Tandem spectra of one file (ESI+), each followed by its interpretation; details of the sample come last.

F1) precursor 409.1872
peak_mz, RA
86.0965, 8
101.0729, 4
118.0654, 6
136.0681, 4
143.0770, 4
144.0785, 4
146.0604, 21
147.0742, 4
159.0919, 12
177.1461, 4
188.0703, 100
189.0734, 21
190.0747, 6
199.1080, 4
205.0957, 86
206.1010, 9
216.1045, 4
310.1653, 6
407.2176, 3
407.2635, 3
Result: Composition C22H25N4O4+; not identified further. RT 1.8 min.

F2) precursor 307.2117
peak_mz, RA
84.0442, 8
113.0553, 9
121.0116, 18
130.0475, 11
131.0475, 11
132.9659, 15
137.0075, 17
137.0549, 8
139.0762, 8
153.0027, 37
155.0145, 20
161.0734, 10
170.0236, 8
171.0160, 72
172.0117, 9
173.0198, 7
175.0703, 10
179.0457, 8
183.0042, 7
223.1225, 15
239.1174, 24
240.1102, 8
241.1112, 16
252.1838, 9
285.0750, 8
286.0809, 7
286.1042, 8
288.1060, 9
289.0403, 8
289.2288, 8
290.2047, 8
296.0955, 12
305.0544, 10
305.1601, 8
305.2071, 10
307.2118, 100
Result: Not annotated. RT 2.5 min.

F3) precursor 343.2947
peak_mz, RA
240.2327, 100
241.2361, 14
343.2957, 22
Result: Composition C19H39N2O3+; not identified further. RT 3.1 min.

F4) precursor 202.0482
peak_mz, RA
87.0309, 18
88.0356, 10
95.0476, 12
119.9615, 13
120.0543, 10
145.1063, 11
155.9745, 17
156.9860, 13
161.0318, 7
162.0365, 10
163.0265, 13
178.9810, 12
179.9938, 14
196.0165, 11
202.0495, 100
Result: No confident match or formula. RT 3.3 min.

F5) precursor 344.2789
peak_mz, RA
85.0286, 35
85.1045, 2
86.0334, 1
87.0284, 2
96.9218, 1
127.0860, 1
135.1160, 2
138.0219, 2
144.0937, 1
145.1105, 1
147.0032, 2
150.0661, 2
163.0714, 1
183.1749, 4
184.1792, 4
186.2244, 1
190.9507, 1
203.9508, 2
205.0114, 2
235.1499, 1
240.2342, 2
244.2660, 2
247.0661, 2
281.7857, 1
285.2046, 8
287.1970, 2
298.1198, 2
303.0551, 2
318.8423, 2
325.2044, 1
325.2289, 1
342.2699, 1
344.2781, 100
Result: Composition C19H38NO4+; not identified further. RT 3.3 min.

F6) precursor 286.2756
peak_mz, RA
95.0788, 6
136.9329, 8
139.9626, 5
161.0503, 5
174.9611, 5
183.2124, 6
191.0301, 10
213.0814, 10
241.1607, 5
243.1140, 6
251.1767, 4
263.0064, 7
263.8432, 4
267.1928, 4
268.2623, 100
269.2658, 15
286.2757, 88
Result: Not annotated. RT 3.4 min.

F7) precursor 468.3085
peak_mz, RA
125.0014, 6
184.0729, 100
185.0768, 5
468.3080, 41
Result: Composition C22H47NO7P+; not identified further. Likely class: Glycerophospholipids. RT 3.5 min.

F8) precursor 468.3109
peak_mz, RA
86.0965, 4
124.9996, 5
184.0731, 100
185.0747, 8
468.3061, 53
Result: Composition C22H47NO7P+; not identified further. Likely class: Glycerophospholipids. RT 3.5 min.

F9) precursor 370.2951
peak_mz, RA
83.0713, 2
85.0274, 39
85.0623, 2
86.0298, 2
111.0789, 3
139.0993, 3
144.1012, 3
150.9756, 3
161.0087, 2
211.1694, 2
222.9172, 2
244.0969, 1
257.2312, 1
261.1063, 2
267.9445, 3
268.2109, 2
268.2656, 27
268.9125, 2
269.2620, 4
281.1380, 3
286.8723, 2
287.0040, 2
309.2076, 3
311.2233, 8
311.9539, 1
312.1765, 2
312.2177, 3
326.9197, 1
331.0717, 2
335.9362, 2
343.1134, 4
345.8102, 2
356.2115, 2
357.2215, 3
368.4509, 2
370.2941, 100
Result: acylcarnitine; CAR 14:1; C21H39NO4; [M+H]+. The chain is known only by its carbons and double bonds. RT 3.6 min.

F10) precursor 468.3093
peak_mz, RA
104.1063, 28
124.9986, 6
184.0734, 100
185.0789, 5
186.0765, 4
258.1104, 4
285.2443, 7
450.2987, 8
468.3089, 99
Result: Lipid: LPC 14:0 (C22H46NO7P, [M+H]+). RT 3.6 min.

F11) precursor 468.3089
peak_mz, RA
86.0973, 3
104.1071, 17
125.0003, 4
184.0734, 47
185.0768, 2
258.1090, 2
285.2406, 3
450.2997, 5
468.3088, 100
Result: lysophosphatidylcholine; LPC 14:0; C22H46NO7P; [M+H]+. RT 3.7 min.

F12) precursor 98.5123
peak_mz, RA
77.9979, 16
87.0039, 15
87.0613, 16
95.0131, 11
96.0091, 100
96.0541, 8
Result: No annotation. RT 3.8 min.

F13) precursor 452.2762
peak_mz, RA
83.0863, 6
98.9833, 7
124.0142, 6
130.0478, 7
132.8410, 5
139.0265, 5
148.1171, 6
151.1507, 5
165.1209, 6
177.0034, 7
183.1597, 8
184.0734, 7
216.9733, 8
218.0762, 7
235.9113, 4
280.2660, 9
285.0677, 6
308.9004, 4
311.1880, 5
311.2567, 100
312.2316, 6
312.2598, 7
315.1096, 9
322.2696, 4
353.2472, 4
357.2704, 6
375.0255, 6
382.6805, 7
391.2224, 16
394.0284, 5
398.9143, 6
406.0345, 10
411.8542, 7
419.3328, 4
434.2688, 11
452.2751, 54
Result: Composition C21H43NO7P+; not identified further. RT 3.8 min.

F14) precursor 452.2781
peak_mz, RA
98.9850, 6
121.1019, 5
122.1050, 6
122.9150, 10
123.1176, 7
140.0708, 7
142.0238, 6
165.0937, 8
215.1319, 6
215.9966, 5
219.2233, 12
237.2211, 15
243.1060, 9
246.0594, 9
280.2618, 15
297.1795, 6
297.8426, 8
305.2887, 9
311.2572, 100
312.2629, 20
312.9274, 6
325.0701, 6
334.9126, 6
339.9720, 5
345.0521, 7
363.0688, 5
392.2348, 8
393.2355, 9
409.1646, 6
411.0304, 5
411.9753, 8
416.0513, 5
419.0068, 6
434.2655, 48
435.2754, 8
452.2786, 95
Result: Level 3: LPE 16:1 | C21H42NO7P | [M+H]+. RT 3.8 min.

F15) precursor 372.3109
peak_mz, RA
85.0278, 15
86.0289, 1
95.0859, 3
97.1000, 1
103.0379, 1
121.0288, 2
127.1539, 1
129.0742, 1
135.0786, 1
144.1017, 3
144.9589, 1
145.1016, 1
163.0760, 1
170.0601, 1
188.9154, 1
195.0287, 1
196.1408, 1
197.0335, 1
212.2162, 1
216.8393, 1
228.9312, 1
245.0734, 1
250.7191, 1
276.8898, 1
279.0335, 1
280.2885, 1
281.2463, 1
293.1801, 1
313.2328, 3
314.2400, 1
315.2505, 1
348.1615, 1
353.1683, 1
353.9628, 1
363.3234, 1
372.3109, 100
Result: Composition C21H42NO4+; not identified further. RT 3.9 min.

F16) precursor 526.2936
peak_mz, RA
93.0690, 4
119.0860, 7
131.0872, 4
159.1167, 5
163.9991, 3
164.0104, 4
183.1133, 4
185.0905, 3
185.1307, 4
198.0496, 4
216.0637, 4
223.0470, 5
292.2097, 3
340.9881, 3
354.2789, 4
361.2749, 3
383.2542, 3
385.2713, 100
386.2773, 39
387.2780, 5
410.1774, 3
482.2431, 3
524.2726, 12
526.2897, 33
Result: Level 3: LPE 22:6 | C27H44NO7P | [M+H]+. RT 4.0 min.

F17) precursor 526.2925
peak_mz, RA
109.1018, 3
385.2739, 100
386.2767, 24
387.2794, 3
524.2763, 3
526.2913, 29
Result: Level 3: LPE 22:6 | C27H44NO7P | [M+H]+. The chain is known only by its carbons and double bonds. RT 4.0 min.

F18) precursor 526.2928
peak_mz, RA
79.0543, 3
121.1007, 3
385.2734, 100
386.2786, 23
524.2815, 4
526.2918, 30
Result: Level 3: LPE 22:6 | C27H44NO7P | [M+H]+. RT 4.0 min.

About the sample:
Mass spectrometer: maXis
Run type: pooled QC
Title: CalTech murine model autism study
